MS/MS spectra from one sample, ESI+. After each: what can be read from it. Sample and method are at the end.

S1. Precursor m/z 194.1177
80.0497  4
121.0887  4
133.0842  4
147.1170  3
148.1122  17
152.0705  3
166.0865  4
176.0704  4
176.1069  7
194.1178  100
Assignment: Ion C11H16NO2+, likely [M+H]+ of C11H15NO2; structure open. It comes off at 1.8 min.
Peaks: 80.0497: C5H6N+ (loss of C6H10O2) | 121.0887: C8H11N+• | 148.1122: C10H14N+ (loss of CH2O2) | 152.0705: C8H10NO2+ (loss of C3H6) | 166.0865: C9H12NO2+ (loss of C2H4) | 176.1069: C11H14NO+ (loss of H2O) | 194.1178: precursor

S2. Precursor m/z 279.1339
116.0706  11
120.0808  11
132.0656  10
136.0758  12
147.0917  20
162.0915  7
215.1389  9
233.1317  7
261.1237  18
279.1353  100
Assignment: Composition C14H19N2O4+; not identified further. It comes off at 1.9 min.
Peaks: 116.0706: C5H10NO2+ (loss of C9H9NO2) | 120.0808: C8H10N+ (loss of C6H9NO4) | 132.0656: C5H10NO3+ (loss of C9H9NO) | 136.0758: C8H10NO+ (loss of C6H9NO3) | 147.0917: C9H11N2+ (loss of C5H8O4) | 162.0915: C10H12NO+ (loss of C4H7NO3) | 261.1237: C14H17N2O3+ (loss of H2O) | 279.1353: precursor

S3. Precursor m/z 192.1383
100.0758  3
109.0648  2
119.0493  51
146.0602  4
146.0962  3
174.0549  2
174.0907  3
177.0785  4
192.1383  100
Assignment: Composition C12H18NO+; not identified further. Class: Benzene and substituted derivatives. It comes off at 1.7 min.
Peaks: 100.0758: C5H10NO+ (loss of C7H8) | 119.0493: C8H7O+ (loss of C4H11N) | 146.0962: C10H12N+ (loss of C2H6O) | 192.1383: precursor

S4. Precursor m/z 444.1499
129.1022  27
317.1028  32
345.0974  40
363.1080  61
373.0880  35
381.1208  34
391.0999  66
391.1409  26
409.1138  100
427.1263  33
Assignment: Composition C19H26NO11+; not identified further. It comes off at 2.2 min.
Peaks: 317.1028: C17H17O6+ (loss of C2H9NO5) | 345.0974: C18H17O7+ (loss of CH9NO4) | 363.1080: C18H19O8+ (loss of CH7NO3) | 409.1138: C19H21O10+ (loss of H2O + NH3)

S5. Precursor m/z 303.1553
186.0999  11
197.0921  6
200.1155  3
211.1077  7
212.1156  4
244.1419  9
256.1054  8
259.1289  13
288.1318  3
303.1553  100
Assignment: Ion C13H23N2O6+, likely [M+H]+ of C13H22N2O6; structure open. Class: Carboxylic acids and derivatives. It comes off at 1.0 min.
Possible structures for C13H22N2O6 [M+H]+ (probability): CN=C1CC(O)(CO)CC(NC(C(=O)O)C(C)O)=C1OC: 37% | COC1=C(NCC(C)O)CC(O)(CO)CC1=NCC(=O)O: 14% | Palythinol, COC1=C(NC(C)CO)CC(O)(CO)CC1=NCC(=O)O: 10% | other: 39%
Peaks: 197.0921: C9H13N2O3+ (loss of C4H10O3) | 211.1077: C10H15N2O3+ (loss of C3H8O3) | 212.1156: C10H16N2O3+• | 256.1054: C11H16N2O5+• | 259.1289: C11H19N2O5+ (loss of C2H4O) | 288.1318: C12H20N2O6+• | 303.1553: precursor

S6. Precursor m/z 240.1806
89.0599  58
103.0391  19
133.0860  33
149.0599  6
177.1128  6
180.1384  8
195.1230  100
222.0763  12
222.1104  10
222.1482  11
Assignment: Ion C10H26NO5+, likely [M+NH4]+ of C10H22O5; structure open. Class: Organooxygen compounds. It comes off at 1.8 min.
Possible structures for C10H22O5 [M+NH4]+ (probability): 3,6,9,12-Tetraoxatetradecan-1-ol, CCOCCOCCOCCOCCO: 43% | other: 57%
Peaks: 89.0599: C4H9O2+ (loss of C6H17NO3) | 103.0391: C4H7O3+ (loss of C6H19NO2) | 177.1128: C8H17O4+ (loss of C2H9NO) | 195.1230: C8H19O5+ (loss of C2H7N)

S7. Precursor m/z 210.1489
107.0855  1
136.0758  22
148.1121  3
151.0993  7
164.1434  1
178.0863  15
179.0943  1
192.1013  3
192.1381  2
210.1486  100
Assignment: Composition C12H20NO2+; not identified further. It comes off at 1.2 min.
Peaks: 107.0855: C8H11+ (loss of C4H9NO2) | 136.0758: C8H10NO+ (loss of C4H10O) | 148.1121: C10H14N+ (loss of C2H6O2) | 151.0993: C9H13NO+• | 164.1434: C11H18N+ (loss of CH2O2) | 192.1381: C12H18NO+ (loss of H2O) | 210.1486: precursor

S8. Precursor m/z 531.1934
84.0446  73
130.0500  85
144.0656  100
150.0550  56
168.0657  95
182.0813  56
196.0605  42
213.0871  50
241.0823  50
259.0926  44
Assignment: Ion C21H31N4O12+, likely [M+H]+ of C21H30N4O12; structure open. Class: Carboxylic acids and derivatives. It comes off at 2.0 min.
Peaks: 84.0446: C4H6NO+ | 130.0500: C5H8NO3+ | 144.0656: C6H10NO3+ | 150.0550: C8H8NO2+ | 168.0657: C8H10NO3+ | 182.0813: C9H12NO3+ | 196.0605: C9H10NO4+ | 213.0871: C9H13N2O4+ | 241.0823: C10H13N2O5+ | 259.0926: C10H15N2O6+

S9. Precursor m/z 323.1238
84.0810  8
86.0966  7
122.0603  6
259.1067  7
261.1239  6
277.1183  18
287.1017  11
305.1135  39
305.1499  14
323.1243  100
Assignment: Composition C15H19N2O6+; not identified further. It comes off at 2.0 min.
Peaks: 84.0810: C5H10N+ | 86.0966: C5H12N+ | 122.0603: C7H8NO+ | 261.1239: C14H17N2O3+ (loss of CH2O3) | 277.1183: C14H17N2O4+ (loss of CH2O2) | 305.1135: C15H17N2O5+ (loss of H2O) | 323.1243: precursor

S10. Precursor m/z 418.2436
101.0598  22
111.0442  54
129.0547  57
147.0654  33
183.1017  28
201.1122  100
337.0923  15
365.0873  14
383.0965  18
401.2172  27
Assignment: Composition C20H36NO8+; not identified further. It comes off at 1.4 min.
Peaks: 101.0598: C5H9O2+ | 111.0442: C6H7O2+ | 129.0547: C6H9O3+ | 147.0654: C6H11O4+ | 183.1017: C10H15O3+ | 201.1122: C10H17O4+ | 401.2172: C20H33O8+ (loss of NH3)

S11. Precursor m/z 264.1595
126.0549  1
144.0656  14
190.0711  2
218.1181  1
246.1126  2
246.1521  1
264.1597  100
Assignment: Composition C15H22NO3+; not identified further. It comes off at 1.4 min.
Peaks: 144.0656: C6H10NO3+ (loss of C9H12) | 218.1181: C13H16NO2+ (loss of C2H6O) | 264.1597: precursor

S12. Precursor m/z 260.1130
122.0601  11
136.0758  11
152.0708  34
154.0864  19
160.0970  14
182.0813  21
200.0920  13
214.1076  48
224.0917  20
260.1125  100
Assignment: Ion C11H18NO6+, likely [M+H]+ of C11H17NO6; structure open. Class: Carboxylic acids and derivatives. It comes off at 1.2 min.
Peaks: 122.0601: C7H8NO+ (loss of C4H10O5) | 136.0758: C8H10NO+ (loss of C3H8O5) | 152.0708: C8H10NO2+ (loss of C3H8O4) | 154.0864: C8H12NO2+ (loss of C3H6O4) | 160.0970: C7H14NO3+ (loss of C4H4O3) | 182.0813: C9H12NO3+ (loss of C2H6O3) | 200.0920: C9H14NO4+ (loss of C2H4O2) | 214.1076: C10H16NO4+ (loss of CH2O2) | 224.0917: C11H14NO4+ (loss of 2 H2O) | 260.1125: precursor

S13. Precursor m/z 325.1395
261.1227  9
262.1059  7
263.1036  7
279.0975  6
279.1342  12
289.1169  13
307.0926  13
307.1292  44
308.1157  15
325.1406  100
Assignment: Composition C15H21N2O6+; not identified further. It comes off at 1.7 min.
Peaks: 261.1227: C14H17N2O3+ (loss of CH2O2 + H2O) | 263.1036: C13H15N2O4+ (loss of C2H6O2) | 279.0975: C13H15N2O5+ (loss of C2H6O) | 279.1342: C14H19N2O4+ (loss of CH2O2) | 307.1292: C15H19N2O5+ (loss of H2O) | 325.1406: precursor

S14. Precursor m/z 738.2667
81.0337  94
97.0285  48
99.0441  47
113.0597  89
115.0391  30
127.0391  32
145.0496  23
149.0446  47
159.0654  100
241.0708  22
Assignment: Ion C27H48NO22+, likely [M+NH4]+ of C27H44O22; structure open. It comes off at 1.1 min.
Peaks: 81.0337: C5H5O+ | 97.0285: C5H5O2+ | 99.0441: C5H7O2+ | 113.0597: C6H9O2+ | 115.0391: C5H7O3+ | 127.0391: C6H7O3+ | 145.0496: C6H9O4+ | 149.0446: C5H9O5+ | 159.0654: C7H11O4+ | 241.0708: C11H13O6+

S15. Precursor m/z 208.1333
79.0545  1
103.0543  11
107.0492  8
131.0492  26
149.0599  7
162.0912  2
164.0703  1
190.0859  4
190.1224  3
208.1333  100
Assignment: Composition C12H18NO2+; not identified further. It comes off at 2.0 min.
Peaks: 79.0545: C6H7+ (loss of C6H11NO2) | 103.0543: C8H7+ (loss of C4H11NO2) | 107.0492: C7H7O+ (loss of C5H11NO) | 131.0492: C9H7O+ (loss of C3H11NO) | 149.0599: C9H9O2+ (loss of C3H9N) | 162.0912: C10H12NO+ (loss of C2H6O) | 190.1224: C12H16NO+ (loss of H2O) | 208.1333: precursor

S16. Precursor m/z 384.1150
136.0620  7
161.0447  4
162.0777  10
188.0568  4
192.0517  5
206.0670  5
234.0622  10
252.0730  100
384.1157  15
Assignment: S-N6-succinyladenosine, C14H17N5O8, [M+H]+, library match (level 2). SMILES O=C(O)CC(Nc1ncnc2c1ncn2C1OC(CO)C(O)C1O)C(=O)O. Compound class: Nucleosides, nucleotides, and analogues / Purine nucleosides. It comes off at 2.1 min.
Peaks: 136.0620: C5H6N5+ protonated adenine | 162.0777: C7H8N5+ | 188.0568: C8H6N5O+ (loss of C6H12O7) | 192.0517: C7H6N5O2+ (loss of C7H12O6) | 234.0622: C9H8N5O3+ (loss of C5H10O5) | 252.0730: C9H10N5O4+ (loss of C5H8O4) | 384.1157: precursor

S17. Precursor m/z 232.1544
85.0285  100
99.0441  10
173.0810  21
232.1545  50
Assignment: [M+H]+ of CAR 4:0, C11H21NO4 (rule-based lipid annotation). It comes off at 1.7 min.
Peaks: 85.0285: C4H5O2+ (loss of C7H17NO2) | 99.0441: C5H7O2+ (loss of C6H15NO2) | 173.0810: C8H13O4+ (loss of C3H9N) | 232.1545: precursor

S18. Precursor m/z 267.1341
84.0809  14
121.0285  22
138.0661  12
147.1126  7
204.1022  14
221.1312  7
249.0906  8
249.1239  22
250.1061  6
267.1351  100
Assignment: Ion C13H19N2O4+, likely [M+H]+ of C13H18N2O4; structure open. It comes off at 1.7 min.
Possible structures for C13H18N2O4 [M+H]+ (probability): 2-amino-6-[(2-hydroxybenzoyl)amino]hexanoic acid, NC(CCCCNC(=O)c1ccccc1O)C(=O)O: 17% | 6-amino-2-[(4-hydroxybenzoyl)amino]hexanoic acid, NCCCCC(NC(=O)c1ccc(O)cc1)C(=O)O: 6% | 6-amino-2-[(2-hydroxybenzoyl)amino]hexanoic acid, NCCCCC(NC(=O)c1ccccc1O)C(=O)O: 5% | NCCCCC(NC(=O)c1cccc(O)c1)C(=O)O (in silico): 5% | NCCCCC(NC(=O)C=Cc1ccco1)C(=O)O (in silico): 3% | other: 64%
Peaks: 84.0809: C5H10N+ (loss of C8H9NO4) | 121.0285: C7H5O2+ (loss of C6H14N2O2) | 147.1126: C6H15N2O2+ (loss of C7H4O2) | 204.1022: C12H14NO2+ (loss of CH5NO2) | 249.1239: C13H17N2O3+ (loss of H2O) | 267.1351: precursor

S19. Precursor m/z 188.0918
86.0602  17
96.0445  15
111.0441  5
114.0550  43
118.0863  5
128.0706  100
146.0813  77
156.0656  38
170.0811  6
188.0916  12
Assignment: Composition C8H14NO4+; not identified further. Class: Organooxygen compounds. It comes off at 1.6 min.
Peaks: 86.0602: C4H8NO+ (loss of C4H6O3) | 96.0445: C5H6NO+ (loss of C3H8O3) | 111.0441: C6H7O2+ (loss of C2H7NO2) | 114.0550: C5H8NO2+ (loss of C3H6O2) | 118.0863: C5H12NO2+ (loss of C3H2O2) | 128.0706: C6H10NO2+ (loss of C2H4O2) | 146.0813: C6H12NO3+ (loss of C2H2O) | 156.0656: C7H10NO3+ (loss of CH4O) | 170.0811: C8H12NO3+ (loss of H2O) | 188.0916: precursor

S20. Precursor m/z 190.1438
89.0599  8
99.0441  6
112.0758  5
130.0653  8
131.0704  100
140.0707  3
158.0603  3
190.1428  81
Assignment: Composition C9H20NO3+; not identified further. It comes off at 1.0 min.
Possible structures for C9H20NO3 [M]+ (probability): [(2R)-4-ethoxy-2-hydroxy-4-oxobutyl]-trimethylazanium, CCOC(=O)CC(O)C[N+](C)(C)C: 9% | CC(O)CC(=O)OCC[N+](C)(C)C (in silico): 6% | C[N+](C)(C)CCCC(=O)OCCO (in silico): 3% | other: 82%
Peaks: 89.0599: C4H9O2+ (loss of C5H11NO) | 99.0441: C5H7O2+ (loss of C4H13NO) | 112.0758: C6H10NO+ (loss of C3H10O2) | 131.0704: C6H11O3+ (loss of C3H9N) | 190.1428: precursor

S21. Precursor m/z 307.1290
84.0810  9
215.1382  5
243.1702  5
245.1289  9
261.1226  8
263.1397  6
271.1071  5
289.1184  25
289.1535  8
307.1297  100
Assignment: Composition C15H19N2O5+; not identified further. It comes off at 2.2 min.
Peaks: 84.0810: C5H10N+ | 245.1289: C14H17N2O2+ (loss of CH2O3) | 261.1226: C14H17N2O3+ (loss of CH2O2) | 263.1397: C14H19N2O3+ (loss of CO2) | 271.1071: C15H15N2O3+ (loss of 2 H2O) | 289.1184: C15H17N2O4+ (loss of H2O) | 307.1297: precursor

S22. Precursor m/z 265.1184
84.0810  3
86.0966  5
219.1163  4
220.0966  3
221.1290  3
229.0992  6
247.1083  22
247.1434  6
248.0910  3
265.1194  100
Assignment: Composition C13H17N2O4+; not identified further. It comes off at 1.8 min.
Peaks: 84.0810: C5H10N+ (loss of C8H7NO4) | 86.0966: C5H12N+ (loss of C8H5NO4) | 220.0966: C12H14NO3+ (loss of CH3NO) | 221.1290: C12H17N2O2+ (loss of CO2) | 247.1083: C13H15N2O3+ (loss of H2O) | 248.0910: C13H14NO4+ (loss of NH3) | 265.1194: precursor

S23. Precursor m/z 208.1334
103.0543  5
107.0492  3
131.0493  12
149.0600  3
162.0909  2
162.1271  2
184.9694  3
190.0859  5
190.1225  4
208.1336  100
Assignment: Composition C12H18NO2+; not identified further. It comes off at 1.3 min.
Peaks: 103.0543: C8H7+ (loss of C4H11NO2) | 107.0492: C7H7O+ (loss of C5H11NO) | 131.0493: C9H7O+ (loss of C3H11NO) | 149.0600: C9H9O2+ (loss of C3H9N) | 162.0909: C10H12NO+ (loss of C2H6O) | 162.1271: C11H16N+ (loss of CH2O2) | 190.1225: C12H16NO+ (loss of H2O) | 208.1336: precursor

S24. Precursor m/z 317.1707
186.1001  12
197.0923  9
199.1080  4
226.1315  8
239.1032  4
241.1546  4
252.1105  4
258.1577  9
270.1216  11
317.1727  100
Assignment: Ion C14H25N2O6+, likely [M+H]+ of C14H24N2O6; structure open. Class: Carboxylic acids and derivatives. It comes off at 1.2 min.
Peaks: 197.0923: C9H13N2O3+ (loss of C5H12O3) | 199.1080: C9H15N2O3+ (loss of C5H10O3) | 226.1315: C11H18N2O3+• | 239.1032: C11H15N2O4+ (loss of C3H10O2) | 241.1546: C12H21N2O3+ (loss of C2H4O3) | 252.1105: C12H16N2O4+• | 270.1216: C12H18N2O5+• | 317.1727: precursor

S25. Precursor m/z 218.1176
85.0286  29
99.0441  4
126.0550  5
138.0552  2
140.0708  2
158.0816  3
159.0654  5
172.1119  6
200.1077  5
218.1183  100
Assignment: Composition C13H16NO2+; not identified further. It comes off at 1.2 min.
Peaks: 85.0286: C4H5O2+ (loss of C9H11N) | 99.0441: C5H7O2+ (loss of C8H9N) | 126.0550: C6H8NO2+ (loss of C7H8) | 138.0552: C7H8NO2+ (loss of C6H8) | 140.0708: C7H10NO2+ (loss of C6H6) | 172.1119: C12H14N+ (loss of CH2O2) | 200.1077: C13H14NO+ (loss of H2O) | 218.1183: precursor

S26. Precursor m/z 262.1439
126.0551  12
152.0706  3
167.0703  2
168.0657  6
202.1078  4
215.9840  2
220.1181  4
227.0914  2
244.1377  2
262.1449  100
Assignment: Composition C15H20NO3+; not identified further. It comes off at 1.7 min.
Peaks: 126.0551: C6H8NO2+ (loss of C9H12O) | 152.0706: C8H10NO2+ (loss of C7H10O) | 167.0703: C9H11O3+ (loss of C6H9N) | 168.0657: C8H10NO3+ (loss of C7H10) | 262.1449: precursor

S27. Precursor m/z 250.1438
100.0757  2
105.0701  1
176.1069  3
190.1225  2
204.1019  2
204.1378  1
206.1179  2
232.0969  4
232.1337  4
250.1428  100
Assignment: Composition C14H20NO3+; not identified further. It comes off at 1.7 min.
Peaks: 100.0757: C5H10NO+ (loss of C9H10O2) | 105.0701: C8H9+ (loss of C6H11NO3) | 176.1069: C11H14NO+ (loss of C3H6O2) | 190.1225: C12H16NO+ (loss of C2H4O2) | 204.1019: C12H14NO2+ (loss of C2H6O) | 204.1378: C13H18NO+ (loss of CH2O2) | 206.1179: C12H16NO2+ (loss of C2H4O) | 232.1337: C14H18NO2+ (loss of H2O) | 250.1428: precursor

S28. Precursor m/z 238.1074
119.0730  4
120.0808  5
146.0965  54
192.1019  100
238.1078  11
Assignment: Ion C12H16NO4+, likely [M+H]+ of C12H15NO4; structure open. Class: Carboxylic acids and derivatives. It comes off at 2.0 min.
Possible structures for C12H15NO4 [M+H]+ (probability): 1-carboxyethylphenylalanine, CC(NC(Cc1ccccc1)C(=O)O)C(=O)O: 30% | other: 70%
Peaks: 120.0808: C8H10N+ (loss of C4H6O4) | 146.0965: C10H12N+ (loss of C2H4O4) | 192.1019: C11H14NO2+ (loss of CH2O2) | 238.1078: precursor

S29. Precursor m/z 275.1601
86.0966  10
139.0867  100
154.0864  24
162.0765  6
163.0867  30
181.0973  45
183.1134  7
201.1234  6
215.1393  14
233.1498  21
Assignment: Composition C12H23N2O5+; not identified further. It comes off at 2.0 min.
Peaks: 86.0966: C5H12N+ (loss of C7H11NO5) | 139.0867: C7H11N2O+ (loss of C5H12O4) | 154.0864: C8H12NO2+ (loss of C4H11NO3) | 162.0765: C6H12NO4+ (loss of C6H11NO) | 163.0867: C9H11N2O+ (loss of C3H12O4) | 181.0973: C9H13N2O2+ (loss of C3H10O3) | 183.1134: C9H15N2O2+ (loss of C3H8O3) | 201.1234: C9H17N2O3+ (loss of C3H6O2) | 215.1393: C10H19N2O3+ (loss of C2H4O2) | 233.1498: C10H21N2O4+ (loss of C2H2O)

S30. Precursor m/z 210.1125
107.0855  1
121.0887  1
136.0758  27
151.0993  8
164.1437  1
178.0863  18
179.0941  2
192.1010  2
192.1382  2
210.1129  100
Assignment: Composition C11H16NO3+; not identified further. It comes off at 1.2 min.
Peaks: 107.0855: C8H11+ (loss of C3H5NO3) | 136.0758: C8H10NO+ (loss of C3H6O2) | 151.0993: C9H13NO+• | 178.0863: C10H12NO2+ (loss of CH4O) | 192.1010: C11H14NO2+ (loss of H2O) | 210.1129: precursor

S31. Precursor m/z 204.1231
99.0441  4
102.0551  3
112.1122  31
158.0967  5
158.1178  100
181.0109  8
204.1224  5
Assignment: Composition C9H18NO4+; not identified further. Class: Carboxylic acids and derivatives. It comes off at 1.1 min.
Peaks: 99.0441: C5H7O2+ (loss of C4H11NO2) | 112.1122: C7H14N+ (loss of C2H4O4) | 158.1178: C8H16NO2+ (loss of CH2O2) | 204.1224: precursor

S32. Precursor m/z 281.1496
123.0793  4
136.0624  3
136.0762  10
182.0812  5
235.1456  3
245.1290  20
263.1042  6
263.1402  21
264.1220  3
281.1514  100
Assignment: Composition C14H21N2O4+; not identified further. It comes off at 2.0 min.
Peaks: 136.0624: C7H8N2O+• | 136.0762: C8H10NO+ (loss of C6H11NO3) | 182.0812: C9H12NO3+ (loss of C5H9NO) | 245.1290: C14H17N2O2+ (loss of 2 H2O) | 263.1402: C14H19N2O3+ (loss of H2O) | 281.1514: precursor

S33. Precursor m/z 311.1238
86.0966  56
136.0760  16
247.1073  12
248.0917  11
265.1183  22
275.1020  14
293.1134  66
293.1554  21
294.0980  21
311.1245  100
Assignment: Ion C14H19N2O6+, likely [M+H]+ of C14H18N2O6; structure open. It comes off at 1.6 min.
Peaks: 86.0966: C5H12N+ | 136.0760: C8H10NO+ (loss of C6H9NO5) | 247.1073: C13H15N2O3+ (loss of CH2O2 + H2O) | 248.0917: C13H14NO4+ (loss of CH5NO2) | 265.1183: C13H17N2O4+ (loss of CH2O2) | 275.1020: C14H15N2O4+ (loss of 2 H2O) | 293.1134: C14H17N2O5+ (loss of H2O) | 294.0980: C14H16NO6+ (loss of NH3) | 311.1245: precursor

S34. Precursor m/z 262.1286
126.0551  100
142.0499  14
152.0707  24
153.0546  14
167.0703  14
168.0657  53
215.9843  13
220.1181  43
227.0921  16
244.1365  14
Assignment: Composition C11H20NO6+; not identified further. It comes off at 2.1 min.
Peaks: 126.0551: C6H8NO2+ (loss of C5H12O4) | 142.0499: C6H8NO3+ (loss of C5H12O3) | 152.0707: C8H10NO2+ (loss of C3H10O4) | 153.0546: C8H9O3+ (loss of C3H11NO3) | 167.0703: C9H11O3+ (loss of C2H9NO3) | 168.0657: C8H10NO3+ (loss of C3H10O3) | 220.1181: C9H18NO5+ (loss of C2H2O) | 227.0921: C11H15O5+ (loss of H2O + NH3)

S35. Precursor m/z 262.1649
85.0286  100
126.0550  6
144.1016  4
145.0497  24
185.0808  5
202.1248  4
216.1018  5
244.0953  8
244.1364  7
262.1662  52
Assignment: acylcarnitine; CAR 5:0;O; C12H23NO5; [M+H]+. It comes off at 1.2 min.
Peaks: 85.0286: C4H5O2+ (loss of C8H19NO3) | 126.0550: C6H8NO2+ (loss of C6H16O3) | 144.1016: C7H14NO2+ (loss of C5H10O3) | 145.0497: C6H9O4+ (loss of C6H15NO) | 185.0808: C9H13O4+ (loss of C3H11NO) | 262.1662: precursor

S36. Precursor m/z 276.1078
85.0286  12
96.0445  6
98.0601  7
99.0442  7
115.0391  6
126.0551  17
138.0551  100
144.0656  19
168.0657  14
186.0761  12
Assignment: Composition C11H18NO7+; not identified further. Class: Organooxygen compounds. It comes off at 1.4 min.
Peaks: 85.0286: C4H5O2+ (loss of C7H13NO5) | 96.0445: C5H6NO+ (loss of C6H12O6) | 98.0601: C5H8NO+ (loss of C6H10O6) | 99.0442: C5H7O2+ (loss of C6H11NO5) | 115.0391: C5H7O3+ (loss of C6H11NO4) | 126.0551: C6H8NO2+ (loss of C5H10O5) | 138.0551: C7H8NO2+ (loss of C4H10O5) | 144.0656: C6H10NO3+ (loss of C5H8O4) | 168.0657: C8H10NO3+ (loss of C3H8O4) | 186.0761: C8H12NO4+ (loss of C3H6O3)

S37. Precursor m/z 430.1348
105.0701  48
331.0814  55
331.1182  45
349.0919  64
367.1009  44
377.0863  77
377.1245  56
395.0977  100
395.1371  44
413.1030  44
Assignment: Composition C18H24NO11+; not identified further. It comes off at 2.2 min.
Peaks: 105.0701: C8H9+ | 331.0814: C17H15O7+ (loss of CH9NO4) | 349.0919: C17H17O8+ (loss of CH7NO3) | 377.0863: C18H17O9+ (loss of 2 H2O + NH3) | 395.0977: C18H19O10+ (loss of H2O + NH3)

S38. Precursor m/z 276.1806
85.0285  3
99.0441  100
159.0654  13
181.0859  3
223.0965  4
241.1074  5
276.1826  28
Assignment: Composition C13H26NO5+; not identified further. It comes off at 2.3 min.
Peaks: 99.0441: C5H7O2+ (loss of C8H19NO3) | 159.0654: C7H11O4+ (loss of C6H15NO) | 276.1826: precursor

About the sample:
Source given for the study: environmental samples
Mass spectrometer: Q Exactive
Study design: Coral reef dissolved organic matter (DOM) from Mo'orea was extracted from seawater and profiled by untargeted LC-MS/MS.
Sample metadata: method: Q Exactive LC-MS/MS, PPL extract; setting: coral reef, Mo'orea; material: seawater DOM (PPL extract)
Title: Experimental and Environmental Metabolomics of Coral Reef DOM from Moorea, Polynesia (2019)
